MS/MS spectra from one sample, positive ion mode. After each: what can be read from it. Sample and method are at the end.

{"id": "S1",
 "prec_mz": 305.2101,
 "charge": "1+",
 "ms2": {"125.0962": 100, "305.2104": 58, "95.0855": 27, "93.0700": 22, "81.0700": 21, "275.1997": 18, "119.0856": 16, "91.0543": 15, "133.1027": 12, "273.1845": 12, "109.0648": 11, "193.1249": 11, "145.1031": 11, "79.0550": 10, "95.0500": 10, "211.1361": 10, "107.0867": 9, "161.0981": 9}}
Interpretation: Ion formula C19H29O3+; adduct and structure open. Estimated probability 0.98. Eluted at 5.7 min.
Peak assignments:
  m/z 79.0550 C6H7+
  m/z 81.0700 C6H9+
  m/z 91.0543 C7H7+
  m/z 93.0700 C7H9+
  m/z 95.0500 C6H7O+
  m/z 95.0855 C7H11+
  m/z 109.0648 C7H9O+
  m/z 119.0856 C9H11+
  m/z 125.0962 C8H13O+
  m/z 273.1845 C18H25O2+ (loss of CH4O)
  m/z 275.1997 C18H27O2+ (loss of CH2O)
  m/z 305.2104 C19H29O3+ precursor

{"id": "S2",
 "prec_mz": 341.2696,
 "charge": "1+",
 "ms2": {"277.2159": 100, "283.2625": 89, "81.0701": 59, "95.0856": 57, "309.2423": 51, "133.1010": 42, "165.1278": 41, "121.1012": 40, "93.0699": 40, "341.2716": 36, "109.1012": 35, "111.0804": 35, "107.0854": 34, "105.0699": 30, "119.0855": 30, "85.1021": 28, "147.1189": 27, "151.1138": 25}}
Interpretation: Likely formula C20H36O4 ([M+H]+, ion C20H37O4+). Estimated probability 0.97. Eluted at 5.6 min.
Peak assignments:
  m/z 81.0701 C6H9+
  m/z 85.1021 C6H13+
  m/z 93.0699 C7H9+
  m/z 95.0856 C7H11+
  m/z 105.0699 C8H9+
  m/z 107.0854 C8H11+
  m/z 109.1012 C8H13+
  m/z 111.0804 C7H11O+
  m/z 119.0855 C9H11+
  m/z 121.1012 C9H13+
  m/z 133.1010 C10H13+
  m/z 165.1278 C11H17O+
  m/z 277.2159 C18H29O2+ (loss of C2H8O2)
  m/z 283.2625 C18H35O2+ (loss of C2H2O2)
  m/z 309.2423 C19H33O3+ (loss of CH4O)
  m/z 341.2716 C20H37O4+ precursor

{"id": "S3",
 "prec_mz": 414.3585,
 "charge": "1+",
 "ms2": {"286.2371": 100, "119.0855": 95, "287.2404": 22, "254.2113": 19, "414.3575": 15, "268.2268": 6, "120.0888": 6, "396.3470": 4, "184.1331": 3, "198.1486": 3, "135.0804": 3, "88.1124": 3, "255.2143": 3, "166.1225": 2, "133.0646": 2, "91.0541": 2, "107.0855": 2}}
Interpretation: Ion formula probably C24H48NO4+. Estimated probability 0.51. Eluted at 4.9 min.
Peak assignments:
  m/z 119.0855 C9H11+
  m/z 254.2113 C15H28NO2+
  m/z 268.2268 C16H30NO2+
  m/z 286.2371 C16H32NO3+
  m/z 396.3470 C24H46NO3+ (loss of H2O)
  m/z 414.3575 C24H48NO4+ precursor

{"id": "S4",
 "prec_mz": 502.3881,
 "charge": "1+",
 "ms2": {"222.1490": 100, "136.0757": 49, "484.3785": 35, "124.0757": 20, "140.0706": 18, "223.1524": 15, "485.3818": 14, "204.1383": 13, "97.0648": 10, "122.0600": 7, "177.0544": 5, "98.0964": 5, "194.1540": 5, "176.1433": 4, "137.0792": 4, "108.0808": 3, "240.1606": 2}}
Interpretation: Ion formula C31H52NO4+; adduct and structure open. Class: Fatty Acyls. Estimated probability 0.99. Eluted at 5.9 min.
Peak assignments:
  m/z 97.0648 C6H9O+
  m/z 98.0964 C6H12N+
  m/z 122.0600 C7H8NO+
  m/z 124.0757 C7H10NO+
  m/z 136.0757 C8H10NO+
  m/z 140.0706 C7H10NO2+
  m/z 176.1433 C12H18N+
  m/z 177.0544 C10H9O3+
  m/z 194.1540 C12H20NO+
  m/z 204.1383 C13H18NO+
  m/z 222.1490 C13H20NO2+
  m/z 484.3785 C31H50NO3+ (loss of H2O)

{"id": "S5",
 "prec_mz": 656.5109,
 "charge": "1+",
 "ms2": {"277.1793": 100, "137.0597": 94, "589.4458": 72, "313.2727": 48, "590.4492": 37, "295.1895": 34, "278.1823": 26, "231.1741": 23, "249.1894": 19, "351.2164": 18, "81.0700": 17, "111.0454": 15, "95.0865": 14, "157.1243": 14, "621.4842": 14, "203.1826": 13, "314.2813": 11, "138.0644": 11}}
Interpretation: Likely formula C37H66O8 ([M+NH4]+, ion C37H70NO8+). Estimated probability 0.95. Eluted at 6.3 min.
Peak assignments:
  m/z 81.0700 C6H9+
  m/z 95.0865 C7H11+
  m/z 137.0597 C8H9O2+
  m/z 231.1741 C16H23O+
  m/z 277.1793 C17H25O3+
  m/z 295.1895 C17H27O4+
  m/z 313.2727 C19H37O3+
  m/z 351.2164 C20H31O5+
  m/z 589.4458 C36H61O6+ (loss of CH9NO2)

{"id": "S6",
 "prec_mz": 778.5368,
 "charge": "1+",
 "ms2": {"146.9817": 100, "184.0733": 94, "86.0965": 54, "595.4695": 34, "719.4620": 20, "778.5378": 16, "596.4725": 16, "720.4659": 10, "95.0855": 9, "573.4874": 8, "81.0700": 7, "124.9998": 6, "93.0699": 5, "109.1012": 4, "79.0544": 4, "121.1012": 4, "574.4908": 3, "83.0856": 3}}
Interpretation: Ion formula C42H78NNaO8P+; adduct and structure open. Estimated probability 0.97. Eluted at 5.5 min.
Peak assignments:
  m/z 81.0700 C6H9+
  m/z 86.0965 C5H12N+
  m/z 93.0699 C7H9+
  m/z 95.0855 C7H11+
  m/z 109.1012 C8H13+
  m/z 146.9817 C2H5NaO4P+
  m/z 719.4620 C39H69NaO8P+ (loss of C3H9N)
  m/z 720.4659 C39H70NaO8P+•
  m/z 778.5378 C42H78NNaO8P+ precursor

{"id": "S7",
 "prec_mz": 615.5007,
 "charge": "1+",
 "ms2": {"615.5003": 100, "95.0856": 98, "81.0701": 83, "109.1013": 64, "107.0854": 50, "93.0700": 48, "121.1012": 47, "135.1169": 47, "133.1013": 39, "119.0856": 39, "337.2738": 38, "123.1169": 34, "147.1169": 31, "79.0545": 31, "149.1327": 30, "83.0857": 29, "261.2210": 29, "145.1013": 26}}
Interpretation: Ion formula C39H67O5+; adduct and structure open. Estimated probability 0.99. Eluted at 6.4 min.
Peak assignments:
  m/z 79.0545 C6H7+
  m/z 81.0701 C6H9+
  m/z 83.0857 C6H11+
  m/z 93.0700 C7H9+
  m/z 95.0856 C7H11+
  m/z 107.0854 C8H11+
  m/z 109.1013 C8H13+
  m/z 119.0856 C9H11+
  m/z 121.1012 C9H13+
  m/z 123.1169 C9H15+
  m/z 133.1013 C10H13+
  m/z 135.1169 C10H15+
  m/z 145.1013 C11H13+
  m/z 147.1169 C11H15+
  m/z 149.1327 C11H17+
  m/z 261.2210 C18H29O+
  m/z 337.2738 C21H37O3+
  m/z 615.5003 C39H67O5+ precursor

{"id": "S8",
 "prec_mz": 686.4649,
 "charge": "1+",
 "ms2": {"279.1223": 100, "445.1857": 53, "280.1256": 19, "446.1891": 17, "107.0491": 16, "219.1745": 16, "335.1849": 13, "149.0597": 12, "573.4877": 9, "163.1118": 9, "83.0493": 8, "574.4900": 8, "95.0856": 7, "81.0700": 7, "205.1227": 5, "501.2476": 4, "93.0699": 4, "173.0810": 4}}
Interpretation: Likely formula C40H60O8 ([M+NH4]+, ion C40H64NO8+). Estimated probability 0.92. Eluted at 5.8 min.
Peak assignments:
  m/z 81.0700 C6H9+
  m/z 83.0493 C5H7O+
  m/z 93.0699 C7H9+
  m/z 95.0856 C7H11+
  m/z 107.0491 C7H7O+
  m/z 149.0597 C9H9O2+
  m/z 163.1118 C11H15O+
  m/z 205.1227 C13H17O2+
  m/z 219.1745 C15H23O+
  m/z 279.1223 C15H19O5+
  m/z 335.1849 C19H27O5+
  m/z 445.1857 C24H29O8+
  m/z 501.2476 C28H37O8+
Candidates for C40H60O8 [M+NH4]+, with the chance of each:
  CC(C)(C)c1cc(CCC(=O)OCC2(COC(=O)CCc3cc(C(C)(C)C)c(O)c(C(C)(C)C)c3)COCOC2)cc(C(C)(C)C)c1O (in silico) (19%)
  CC(COC=O)(COC(=O)CCc1cc(C(C)(C)C)c(O)c(C(C)(C)C)c1)COC(=O)CCc1cc(C(C)(C)C)c(O)c(C(C)(C)C)c1 (5%)
  not listed (76%)

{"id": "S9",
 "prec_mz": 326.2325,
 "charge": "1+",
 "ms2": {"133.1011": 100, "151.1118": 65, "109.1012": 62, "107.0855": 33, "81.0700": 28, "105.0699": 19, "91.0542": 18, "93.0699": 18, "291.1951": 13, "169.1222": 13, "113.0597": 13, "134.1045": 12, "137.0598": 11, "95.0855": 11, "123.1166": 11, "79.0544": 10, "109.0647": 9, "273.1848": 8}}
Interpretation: Likely formula C18H28O4 ([M+NH4]+, ion C18H32NO4+). Estimated probability 0.97. Eluted at 5.0 min.
Peak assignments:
  m/z 79.0544 C6H7+
  m/z 81.0700 C6H9+
  m/z 91.0542 C7H7+
  m/z 93.0699 C7H9+
  m/z 95.0855 C7H11+
  m/z 105.0699 C8H9+
  m/z 107.0855 C8H11+
  m/z 109.0647 C7H9O+
  m/z 109.1012 C8H13+
  m/z 113.0597 C6H9O2+
  m/z 123.1166 C9H15+
  m/z 133.1011 C10H13+
  m/z 137.0598 C8H9O2+
  m/z 151.1118 C10H15O+
  m/z 169.1222 C10H17O2+
  m/z 273.1848 C18H25O2+ (loss of 2 H2O + NH3)
  m/z 291.1951 C18H27O3+ (loss of H2O + NH3)

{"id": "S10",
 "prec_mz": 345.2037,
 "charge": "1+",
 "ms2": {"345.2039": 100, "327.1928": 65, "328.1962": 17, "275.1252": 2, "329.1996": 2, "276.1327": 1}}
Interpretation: Likely formula C19H30O4 ([M+Na]+, ion C19H30NaO4+). Estimated probability 0.98. Eluted at 5.4 min.
Peak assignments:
  m/z 327.1928 C19H28NaO3+ (loss of H2O)
  m/z 345.2039 C19H30NaO4+ precursor

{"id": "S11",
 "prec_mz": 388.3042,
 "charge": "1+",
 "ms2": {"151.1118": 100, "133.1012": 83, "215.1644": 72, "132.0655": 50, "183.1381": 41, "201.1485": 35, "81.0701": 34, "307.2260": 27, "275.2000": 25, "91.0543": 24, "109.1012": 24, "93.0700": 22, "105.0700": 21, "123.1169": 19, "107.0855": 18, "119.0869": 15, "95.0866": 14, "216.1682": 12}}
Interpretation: Ion formula C21H42NO5+; adduct and structure open. Estimated probability 0.93. Eluted at 5.5 min.
Peak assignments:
  m/z 81.0701 C6H9+
  m/z 91.0543 C7H7+
  m/z 93.0700 C7H9+
  m/z 105.0700 C8H9+
  m/z 107.0855 C8H11+
  m/z 109.1012 C8H13+
  m/z 123.1169 C9H15+
  m/z 133.1012 C10H13+
  m/z 151.1118 C10H15O+
  m/z 183.1381 C11H19O2+
  m/z 201.1485 C11H21O3+
  m/z 215.1644 C12H23O3+
  m/z 275.2000 C18H27O2+
  m/z 307.2260 C19H31O3+ (loss of C2H11NO2)

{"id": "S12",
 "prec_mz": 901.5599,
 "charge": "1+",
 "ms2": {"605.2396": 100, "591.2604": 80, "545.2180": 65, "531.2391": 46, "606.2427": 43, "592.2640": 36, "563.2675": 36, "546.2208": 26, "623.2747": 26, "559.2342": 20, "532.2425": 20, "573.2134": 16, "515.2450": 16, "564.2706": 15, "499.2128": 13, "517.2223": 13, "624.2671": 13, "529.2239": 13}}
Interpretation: No confident match or formula. Eluted at 6.2 min.

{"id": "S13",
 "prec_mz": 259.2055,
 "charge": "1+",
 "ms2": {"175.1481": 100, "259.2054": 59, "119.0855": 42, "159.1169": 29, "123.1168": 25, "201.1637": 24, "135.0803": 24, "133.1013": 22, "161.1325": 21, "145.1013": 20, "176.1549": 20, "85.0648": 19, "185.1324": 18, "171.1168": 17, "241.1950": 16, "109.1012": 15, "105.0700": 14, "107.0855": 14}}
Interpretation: Ion formula C18H27O+; adduct and structure open. Class: Prenol lipids. Estimated probability 1.00. Eluted at 5.6 min.
Peak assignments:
  m/z 85.0648 C5H9O+
  m/z 105.0700 C8H9+
  m/z 107.0855 C8H11+
  m/z 109.1012 C8H13+
  m/z 119.0855 C9H11+
  m/z 123.1168 C9H15+
  m/z 133.1013 C10H13+
  m/z 135.0803 C9H11O+
  m/z 145.1013 C11H13+
  m/z 159.1169 C12H15+
  m/z 161.1325 C12H17+ (loss of C6H10O)
  m/z 171.1168 C13H15+ (loss of C5H12O)
  m/z 175.1481 C13H19+ (loss of C5H8O)
  m/z 176.1549 C13H20+•
  m/z 185.1324 C14H17+ (loss of C4H10O)
  m/z 201.1637 C15H21+ (loss of C3H6O)
  m/z 241.1950 C18H25+ (loss of H2O)
  m/z 259.2054 C18H27O+ precursor

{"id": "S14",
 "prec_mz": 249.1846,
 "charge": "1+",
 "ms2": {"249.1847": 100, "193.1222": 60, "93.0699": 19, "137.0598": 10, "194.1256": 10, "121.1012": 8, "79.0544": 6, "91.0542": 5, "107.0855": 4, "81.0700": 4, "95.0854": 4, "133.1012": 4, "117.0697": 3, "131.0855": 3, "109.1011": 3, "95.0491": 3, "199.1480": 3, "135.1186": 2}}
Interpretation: Likely formula C16H24O2 ([M+H]+, ion C16H25O2+). Estimated probability 0.92. Eluted at 5.2 min.
Peak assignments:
  m/z 79.0544 C6H7+
  m/z 81.0700 C6H9+
  m/z 91.0542 C7H7+
  m/z 93.0699 C7H9+
  m/z 95.0491 C6H7O+
  m/z 95.0854 C7H11+
  m/z 107.0855 C8H11+
  m/z 109.1011 C8H13+
  m/z 117.0697 C9H9+
  m/z 121.1012 C9H13+
  m/z 131.0855 C10H11+
  m/z 133.1012 C10H13+
  m/z 137.0598 C8H9O2+
  m/z 193.1222 C12H17O2+ (loss of C4H8)
  m/z 199.1480 C15H19+ (loss of CH6O2)
  m/z 249.1847 C16H25O2+ precursor

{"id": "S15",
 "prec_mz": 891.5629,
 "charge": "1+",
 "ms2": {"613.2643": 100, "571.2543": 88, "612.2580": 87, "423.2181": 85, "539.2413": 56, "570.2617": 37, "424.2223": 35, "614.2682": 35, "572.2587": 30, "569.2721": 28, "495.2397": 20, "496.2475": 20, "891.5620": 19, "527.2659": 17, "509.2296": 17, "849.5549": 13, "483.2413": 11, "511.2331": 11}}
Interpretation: Unknown. Eluted at 6.2 min.

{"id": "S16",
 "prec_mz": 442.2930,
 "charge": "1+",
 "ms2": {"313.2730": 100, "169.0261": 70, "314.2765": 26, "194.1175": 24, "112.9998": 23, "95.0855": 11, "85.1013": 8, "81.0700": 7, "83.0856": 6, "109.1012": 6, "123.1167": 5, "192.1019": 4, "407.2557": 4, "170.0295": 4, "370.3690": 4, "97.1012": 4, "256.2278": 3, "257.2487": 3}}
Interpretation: Ion formula C20H45NO7P+; adduct and structure open. Estimated probability 0.98. Eluted at 5.4 min.
Peak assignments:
  m/z 81.0700 C6H9+
  m/z 83.0856 C6H11+
  m/z 85.1013 C6H13+
  m/z 95.0855 C7H11+
  m/z 109.1012 C8H13+
  m/z 112.9998 CH6O4P+
  m/z 123.1167 C9H15+
  m/z 169.0261 C4H10O5P+
  m/z 192.1019 C11H14NO2+
  m/z 194.1175 C11H16NO2+
  m/z 313.2730 C19H37O3+
  m/z 407.2557 C20H40O6P+ (loss of H2O + NH3)

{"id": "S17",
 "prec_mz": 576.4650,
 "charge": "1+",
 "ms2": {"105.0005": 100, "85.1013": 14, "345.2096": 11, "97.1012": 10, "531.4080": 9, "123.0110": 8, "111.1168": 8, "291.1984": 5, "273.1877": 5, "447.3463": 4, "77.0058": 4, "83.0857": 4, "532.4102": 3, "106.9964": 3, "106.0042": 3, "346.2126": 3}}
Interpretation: Likely formula C32H62O5S ([M+NH4]+, ion C32H66NO5S+). Estimated probability 0.94. Eluted at 6.6 min.
Peak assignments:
  m/z 85.1013 C6H13+
  m/z 97.1012 C7H13+
  m/z 105.0005 C3H5O2S+
  m/z 111.1168 C8H15+
  m/z 123.0110 C3H7O3S+
  m/z 273.1877 C15H29O2S+
  m/z 291.1984 C15H31O3S+
  m/z 531.4080 C30H59O5S+ (loss of C2H7N)

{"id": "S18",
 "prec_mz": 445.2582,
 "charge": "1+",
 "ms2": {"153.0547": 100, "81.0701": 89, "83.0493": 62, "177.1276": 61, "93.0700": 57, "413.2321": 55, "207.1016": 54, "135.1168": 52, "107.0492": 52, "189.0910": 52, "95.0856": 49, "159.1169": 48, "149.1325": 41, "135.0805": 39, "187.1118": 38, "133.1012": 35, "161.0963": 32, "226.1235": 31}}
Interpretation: Ion formula C26H37O6+; adduct and structure open. Estimated probability 0.94. Eluted at 5.3 min.
Peak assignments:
  m/z 81.0701 C6H9+
  m/z 83.0493 C5H7O+
  m/z 93.0700 C7H9+
  m/z 95.0856 C7H11+
  m/z 107.0492 C7H7O+
  m/z 133.1012 C10H13+
  m/z 135.0805 C9H11O+
  m/z 135.1168 C10H15+
  m/z 149.1325 C11H17+
  m/z 153.0547 C8H9O3+
  m/z 159.1169 C12H15+
  m/z 161.0963 C11H13O+
  m/z 177.1276 C12H17O+
  m/z 187.1118 C13H15O+
  m/z 189.0910 C12H13O2+
  m/z 207.1016 C12H15O3+
  m/z 413.2321 C25H33O5+ (loss of CH4O)

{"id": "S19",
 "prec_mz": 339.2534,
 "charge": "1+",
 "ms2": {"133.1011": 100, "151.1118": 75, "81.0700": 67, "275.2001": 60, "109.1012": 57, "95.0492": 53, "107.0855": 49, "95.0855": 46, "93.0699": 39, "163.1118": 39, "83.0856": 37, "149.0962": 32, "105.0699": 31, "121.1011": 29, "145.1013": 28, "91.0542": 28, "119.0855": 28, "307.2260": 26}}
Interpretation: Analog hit: FA 18:2;O3 | [M+H-H2O]+ | delta +28.0313 | +C2H4. Ion formula C20H35O4+. The scaffold is a hypothesis. Eluted at 5.5 min.
Peak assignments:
  m/z 81.0700 C6H9+
  m/z 83.0856 C6H11+
  m/z 91.0542 C7H7+
  m/z 93.0699 C7H9+
  m/z 95.0492 C6H7O+
  m/z 95.0855 C7H11+
  m/z 105.0699 C8H9+
  m/z 107.0855 C8H11+
  m/z 109.1012 C8H13+
  m/z 119.0855 C9H11+
  m/z 121.1011 C9H13+
  m/z 133.1011 C10H13+
  m/z 145.1013 C11H13+
  m/z 149.0962 C10H13O+
  m/z 151.1118 C10H15O+
  m/z 163.1118 C11H15O+
  m/z 275.2001 C18H27O2+ (loss of C2H8O2)

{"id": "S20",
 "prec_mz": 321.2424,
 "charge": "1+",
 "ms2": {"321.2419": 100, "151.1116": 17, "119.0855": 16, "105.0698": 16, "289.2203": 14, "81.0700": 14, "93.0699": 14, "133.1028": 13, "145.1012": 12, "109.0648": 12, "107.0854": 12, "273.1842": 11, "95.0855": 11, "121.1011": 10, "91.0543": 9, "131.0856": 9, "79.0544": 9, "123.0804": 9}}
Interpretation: Ion formula C20H33O3+; adduct and structure open. Estimated probability 1.00. Eluted at 4.8 min.
Peak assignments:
  m/z 79.0544 C6H7+
  m/z 81.0700 C6H9+
  m/z 91.0543 C7H7+
  m/z 93.0699 C7H9+
  m/z 95.0855 C7H11+
  m/z 105.0698 C8H9+
  m/z 107.0854 C8H11+
  m/z 109.0648 C7H9O+
  m/z 119.0855 C9H11+
  m/z 121.1011 C9H13+
  m/z 123.0804 C8H11O+
  m/z 131.0856 C10H11+
  m/z 145.1012 C11H13+
  m/z 151.1116 C10H15O+
  m/z 273.1842 C18H25O2+ (loss of C2H8O)
  m/z 321.2419 C20H33O3+ precursor

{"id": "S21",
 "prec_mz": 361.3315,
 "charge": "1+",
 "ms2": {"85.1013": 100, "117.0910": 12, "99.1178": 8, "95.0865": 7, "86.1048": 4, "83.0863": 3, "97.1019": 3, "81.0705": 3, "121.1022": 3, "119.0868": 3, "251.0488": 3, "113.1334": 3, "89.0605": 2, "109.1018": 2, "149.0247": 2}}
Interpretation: Likely formula C21H44O4 ([M+H]+, ion C21H45O4+). Estimated probability 0.96. Eluted at 5.9 min.
Peak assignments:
  m/z 85.1013 C6H13+
  m/z 95.0865 C7H11+
  m/z 99.1178 C7H15+
  m/z 117.0910 C6H13O2+
Candidates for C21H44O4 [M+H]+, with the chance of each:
  2-[2-(2-pentadecoxyethoxy)ethoxy]ethanol, CCCCCCCCCCCCCCCOCCOCCOCCO (16%)
  1-[1-(1-dodecoxypropan-2-yloxy)propan-2-yloxy]propan-2-ol, CCCCCCCCCCCCOCC(C)OCC(C)OCC(C)O (3%)
  not listed (81%)

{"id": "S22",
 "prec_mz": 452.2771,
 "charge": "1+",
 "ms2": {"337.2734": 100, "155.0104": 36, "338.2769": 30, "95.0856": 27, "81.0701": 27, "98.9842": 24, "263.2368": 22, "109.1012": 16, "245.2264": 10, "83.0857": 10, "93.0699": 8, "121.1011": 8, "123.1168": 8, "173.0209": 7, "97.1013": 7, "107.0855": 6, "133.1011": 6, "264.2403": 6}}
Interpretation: Ion formula C21H43NO7P+; adduct and structure open. Class: Glycerophospholipids. Estimated probability 0.99. Eluted at 5.2 min.
Peak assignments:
  m/z 81.0701 C6H9+
  m/z 83.0857 C6H11+
  m/z 93.0699 C7H9+
  m/z 95.0856 C7H11+
  m/z 97.1013 C7H13+
  m/z 98.9842 H4O4P+
  m/z 107.0855 C8H11+
  m/z 109.1012 C8H13+
  m/z 121.1011 C9H13+
  m/z 123.1168 C9H15+
  m/z 133.1011 C10H13+
  m/z 155.0104 C3H8O5P+
  m/z 173.0209 C3H10O6P+
  m/z 245.2264 C18H29+
  m/z 263.2368 C18H31O+

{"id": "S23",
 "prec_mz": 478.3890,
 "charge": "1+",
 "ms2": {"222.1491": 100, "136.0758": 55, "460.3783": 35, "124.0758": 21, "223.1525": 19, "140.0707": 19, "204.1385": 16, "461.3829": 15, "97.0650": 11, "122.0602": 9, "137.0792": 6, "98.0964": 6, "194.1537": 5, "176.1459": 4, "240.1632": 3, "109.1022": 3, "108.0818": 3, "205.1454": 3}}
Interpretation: Ion formula C29H52NO4+; adduct and structure open. Estimated probability 0.98. Eluted at 6.1 min.
Peak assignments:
  m/z 97.0650 C6H9O+
  m/z 98.0964 C6H12N+
  m/z 122.0602 C7H8NO+
  m/z 124.0758 C7H10NO+
  m/z 136.0758 C8H10NO+
  m/z 140.0707 C7H10NO2+
  m/z 194.1537 C12H20NO+
  m/z 204.1385 C13H18NO+
  m/z 222.1491 C13H20NO2+
  m/z 460.3783 C29H50NO3+ (loss of H2O)

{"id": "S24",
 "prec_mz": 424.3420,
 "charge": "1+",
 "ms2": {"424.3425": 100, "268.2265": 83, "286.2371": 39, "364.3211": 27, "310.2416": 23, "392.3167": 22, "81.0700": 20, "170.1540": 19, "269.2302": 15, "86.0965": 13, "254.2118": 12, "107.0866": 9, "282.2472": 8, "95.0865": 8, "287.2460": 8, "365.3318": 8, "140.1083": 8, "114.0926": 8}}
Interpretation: Ion formula C25H46NO4+; adduct and structure open. Estimated probability 0.95. Eluted at 4.8 min.
Peak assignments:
  m/z 81.0700 C6H9+
  m/z 86.0965 C5H12N+
  m/z 95.0865 C7H11+
  m/z 170.1540 C10H20NO+
  m/z 254.2118 C15H28NO2+
  m/z 268.2265 C16H30NO2+
  m/z 286.2371 C16H32NO3+
  m/z 364.3211 C23H42NO2+ (loss of C2H4O2)
  m/z 392.3167 C24H42NO3+ (loss of CH4O)
  m/z 424.3425 C25H46NO4+ precursor

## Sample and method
Source: Zea mays with Bacillus subtilis
Acquired on: Q-Exactive
Preparation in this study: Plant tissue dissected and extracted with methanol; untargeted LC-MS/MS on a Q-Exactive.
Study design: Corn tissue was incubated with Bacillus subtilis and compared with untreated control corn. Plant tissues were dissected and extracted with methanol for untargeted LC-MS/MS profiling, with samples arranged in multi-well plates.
Material: corn plant tissue
Extract: methanol
Treatment: Bacillus subtilis inoculation
Dataset: Corn-Bacillus Interaction V
Keywords: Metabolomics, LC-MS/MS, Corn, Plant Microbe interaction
